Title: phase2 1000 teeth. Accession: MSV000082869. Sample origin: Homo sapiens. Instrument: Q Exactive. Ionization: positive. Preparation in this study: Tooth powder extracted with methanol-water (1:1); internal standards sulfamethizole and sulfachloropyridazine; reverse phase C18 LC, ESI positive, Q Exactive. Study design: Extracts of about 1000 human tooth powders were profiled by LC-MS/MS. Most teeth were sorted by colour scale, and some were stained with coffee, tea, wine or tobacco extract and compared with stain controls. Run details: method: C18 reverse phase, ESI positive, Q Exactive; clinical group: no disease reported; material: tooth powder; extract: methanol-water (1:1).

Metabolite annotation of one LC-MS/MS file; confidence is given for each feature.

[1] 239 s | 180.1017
strong (>30%): 152.0706 [C8H10NO2+ (C2H4 lost)] 180.1018 [C10H14NO2+ (precursor)]
medium (5-30%): 108.0807 [C7H10N+ (C3H4O2 lost)] 134.0599 [C8H8NO+ (C2H6O lost)] 137.0471 [C7H7NO2+•] 165.0784 [C9H11NO2+•]
weak (<5%): 93.0572 120.0443 [C7H6NO+ (C3H8O lost)]
-> The ion is C10H14NO2+. Likely class: Benzene and substituted derivatives.

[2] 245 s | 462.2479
strong (>30%): 135.0802 [C9H11O+] 143.0701 [C7H11O3+] 209.1170 [C12H17O3+]
medium (5-30%): 173.0959 [C12H13O+] 277.1428 [C16H21O4+]
weak (<5%): 87.0440 [C4H7O2+] 107.0489 161.0959 191.1063 [C12H15O2+]
-> Likely formula C25H32O7 ([M+NH4]+, ion C25H36NO7+). Likely class: Benzene and substituted derivatives.
Structure candidates for C25H32O7 [M+NH4]+, most likely first: C=C(C)C(=O)OCC(O)COc1ccc(C(C)(C)c2ccc(OCC(O)CO)cc2)cc1 (in silico) (0.23); other (0.77)

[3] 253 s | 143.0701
strong (>30%): 79.0181 [C5H3O+ (C2H8O2 lost)] 88.0232 143.0703 [C7H11O3+ (precursor)]
medium (5-30%): 87.0442 [C4H7O2+ (C3H4O lost)]
weak (<5%): 98.0600
-> The ion is C7H11O3+. Possibly formed in the source.

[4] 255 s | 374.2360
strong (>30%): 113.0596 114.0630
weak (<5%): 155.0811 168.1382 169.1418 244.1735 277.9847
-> No annotation.

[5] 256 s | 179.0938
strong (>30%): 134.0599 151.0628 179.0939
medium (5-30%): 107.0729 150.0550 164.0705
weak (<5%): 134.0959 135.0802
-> No confident match or formula.

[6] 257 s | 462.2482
strong (>30%): 135.0438 [C8H7O2+] 143.0701 [C7H11O3+] 173.0959 [C12H13O+]
medium (5-30%): 131.0490 [C9H7O+] 277.1428 [C16H21O4+]
weak (<5%): 87.0440 [C4H7O2+] 107.0490 113.0595 133.0646 145.0645 259.1324
-> Likely formula C25H32O7 ([M+NH4]+, ion C25H36NO7+). Likely class: Benzene and substituted derivatives.
Structure candidates for C25H32O7 [M+NH4]+, most likely first: C=C(C)C(=O)OCC(O)COc1ccc(C(C)(C)c2ccc(OCC(O)CO)cc2)cc1 (in silico) (0.22); other (0.78)

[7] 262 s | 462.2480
strong (>30%): 119.0490 [C8H7O+] 161.0959 [C11H13O+]
medium (5-30%): 91.0541 [C7H7+] 113.0596 [C6H9O2+] 131.0490 [C9H7O+] 149.0596 [C9H9O2+] 173.0959 [C12H13O+] 191.1064 [C12H15O2+] 209.1171 [C12H17O3+]
weak (<5%): 87.0441
-> Likely formula C25H32O7 ([M+NH4]+, ion C25H36NO7+).

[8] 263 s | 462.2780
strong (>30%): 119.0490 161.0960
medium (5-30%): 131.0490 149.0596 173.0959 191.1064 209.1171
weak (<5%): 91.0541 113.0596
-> Not annotated.

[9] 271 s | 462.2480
strong (>30%): 129.0544 [C6H9O3+] 135.0802 [C9H11O+] 179.1064 [C11H15O2+]
medium (5-30%): 113.0595 [C6H9O2+] 159.0803 [C11H11O+] 223.1326 [C13H19O3+] 235.1325 [C14H19O3+] 263.1272 [C15H19O4+] 307.1530 [C17H23O5+]
weak (<5%): 101.0595 107.0489 [C7H7O+] 143.0700 161.0959 173.0958 177.0909 [C11H13O2+] 191.1063 [C12H15O2+] 201.0905 279.1585
-> Likely formula C25H32O7 ([M+NH4]+, ion C25H36NO7+). Likely class: Benzene and substituted derivatives.

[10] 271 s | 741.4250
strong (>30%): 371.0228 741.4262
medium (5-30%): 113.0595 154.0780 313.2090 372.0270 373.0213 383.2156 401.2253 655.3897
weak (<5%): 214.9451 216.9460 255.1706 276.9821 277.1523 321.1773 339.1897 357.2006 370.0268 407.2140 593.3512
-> No confident match or formula.

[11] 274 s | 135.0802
strong (>30%): 107.0855 [C8H11+ (CO lost)]
medium (5-30%): 91.0542 [C7H7+ (C2H4O lost)] 105.0699 [C8H9+ (CH2O lost)] 107.0491 [C7H7O+ (C2H4 lost)] 135.0804 [C9H11O+ (precursor)]
weak (<5%): 79.0543 109.0647 [C7H9O+ (C2H2 lost)]
-> The ion is C9H11O+. Likely class: Benzene and substituted derivatives.

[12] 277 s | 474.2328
strong (>30%): 143.0701 [C7H11O3+] 211.0963 [C11H15O4+]
medium (5-30%): 87.0440 [C4H7O2+]
weak (<5%): 113.0595 229.1068 371.1698 439.1958 [C22H31O9+ (H2O + NH3 lost)]
-> Likely formula C22H32O10 ([M+NH4]+, ion C22H36NO10+). Likely class: Carboxylic acids and derivatives.
Structure candidates for C22H32O10 [M+NH4]+, most likely first: C=C(C)C(=O)OCC(O)COC(=O)C1CCCCC1C(=O)OCC(O)COC(=O)C(=C)C (0.17); C=C(C)C(=O)OCC(O)COC(=O)C1CCC(C(=O)OCC(O)COC(=O)C(=C)C)CC1 (0.12); C=C(C)C(=O)OCC(O)COC(=O)C(=C)CC(C)(C)C(=O)OCC(O)COC(=O)C(=C)C (0.09); other (0.62)

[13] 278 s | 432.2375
strong (>30%): 119.0854 [C9H11+] 135.0802 [C9H11O+] 179.1064 [C11H15O2+]
medium (5-30%): 99.0439 [C5H7O2+]
weak (<5%): 107.0490 107.0854 277.1427
-> The ion is C24H34NO6+.

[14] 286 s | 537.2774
strong (>30%): 451.2410 [C21H36N2NaO7+ (C4H6O2 lost)] 537.2775 [C25H42N2NaO9+ (precursor)]
medium (5-30%): 113.0595 [C6H9O2+] 197.0781 [C8H14NaO4+] 277.1516 [C13H22N2NaO3+] 449.2614 [C22H38N2NaO6+ (C3H4O3 lost)]
weak (<5%): 255.1698 407.2115 493.2877 [C24H42N2NaO7+ (CO2 lost)]
-> Likely formula C25H42N2O9 ([M+Na]+, ion C25H42N2NaO9+). Likely class: Carboxylic acids and derivatives.

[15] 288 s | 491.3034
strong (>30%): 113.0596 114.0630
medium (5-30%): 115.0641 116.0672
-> No confident match or formula.

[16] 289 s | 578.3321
strong (>30%): 113.0595 [C6H9O2+]
medium (5-30%): 135.0802 [C9H11O+] 179.1064 [C11H15O2+] 223.1326 [C13H19O3+]
weak (<5%): 161.0959
-> Likely formula C31H44O9 ([M+NH4]+, ion C31H48NO9+). Likely class: Benzene and substituted derivatives.
Structure candidates for C31H44O9 [M+NH4]+, most likely first: C=C(C)C(=O)OCCOCCOCCOCCOc1ccc(C(C)(C)c2ccc(OCCOCCO)cc2)cc1 (in silico) (0.18); other (0.82)

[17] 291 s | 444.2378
strong (>30%): 143.0702 [C7H11O3+] 173.0961 [C12H13O+] 191.1065 [C12H15O2+]
medium (5-30%): 135.0803 [C9H11O+] 277.1430 [C16H21O4+]
weak (<5%): 87.0441 [C4H7O2+] 113.0596 161.0960 305.1529
-> The ion is C25H34NO6+. Likely class: Benzene and substituted derivatives.

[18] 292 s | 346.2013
strong (>30%): 178.0862 [C10H12NO2+] 346.2013 [C20H28NO4+ (precursor)]
medium (5-30%): 150.0549 [C8H8NO2+] 166.0862 [C9H12NO2+]
weak (<5%): 121.1011 [C9H13+] 138.0549 [C7H8NO2+]
-> The ion is C20H28NO4+. Likely class: Benzene and substituted derivatives.

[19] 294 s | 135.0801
strong (>30%): 107.0491 [C7H7O+ (C2H4 lost)] 135.0804 [C9H11O+ (precursor)]
medium (5-30%): 95.0491 [C6H7O+ (C3H4 lost)]
weak (<5%): 107.0854
-> The ion is C9H11O+. Likely class: Phenol ethers.

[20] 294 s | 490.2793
strong (>30%): 113.0596 [C6H9O2+] 135.0802 [C9H11O+] 179.1065 [C11H15O2+] 223.1327 [C13H19O3+]
medium (5-30%): 291.1585 [C17H23O4+]
weak (<5%): 107.0490 [C7H7O+] 161.0960 [C11H13O+]
-> Likely formula C27H36O7 ([M+NH4]+, ion C27H40NO7+). Likely class: Benzene and substituted derivatives.

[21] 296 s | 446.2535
strong (>30%): 113.0596 [C6H9O2+] 135.0803 [C9H11O+] 179.1066 [C11H15O2+]
medium (5-30%): 223.1329 [C13H19O3+]
weak (<5%): 107.0490 291.1586 [C17H23O4+]
-> The ion is C25H36NO6+. Likely class: Benzene and substituted derivatives.

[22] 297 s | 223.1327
strong (>30%): 135.0803 [C9H11O+ (C4H8O2 lost)]
medium (5-30%): 107.0491 [C7H7O+] 223.1329 [C13H19O3+ (precursor)]
weak (<5%): 89.0597 161.0961
-> The ion is C13H19O3+.

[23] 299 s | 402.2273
strong (>30%): 113.0595 [C6H9O2+] 179.1065 [C11H15O2+]
medium (5-30%): 135.0802 [C9H11O+]
weak (<5%): 247.1326
-> Likely formula C23H28O5 ([M+NH4]+, ion C23H32NO5+). Likely class: Benzene and substituted derivatives.
Structure candidates for C23H28O5 [M+NH4]+, most likely first: C=C(C)C(=O)OCCOc1ccc(C(C)(C)c2ccc(OCCO)cc2)cc1 (in silico) (0.20); other (0.80)

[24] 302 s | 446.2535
strong (>30%): 113.0597 [C6H9O2+]
medium (5-30%): 135.0804 [C9H11O+] 179.1067 [C11H15O2+] 223.1330 [C13H19O3+] 247.1328 [C15H19O3+] 446.2542 [C25H36NO6+ (precursor)]
weak (<5%): 180.1019 [C10H14NO2+]
-> The ion is C25H36NO6+. Likely class: Benzene and substituted derivatives.

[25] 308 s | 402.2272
strong (>30%): 113.0596 [C6H9O2+] 179.1066 [C11H15O2+]
medium (5-30%): 133.0647 [C9H9O+] 135.0803 [C9H11O+]
weak (<5%): 247.1327 [C15H19O3+] 251.1275
-> The ion is C23H32NO5+. Likely class: Benzene and substituted derivatives.
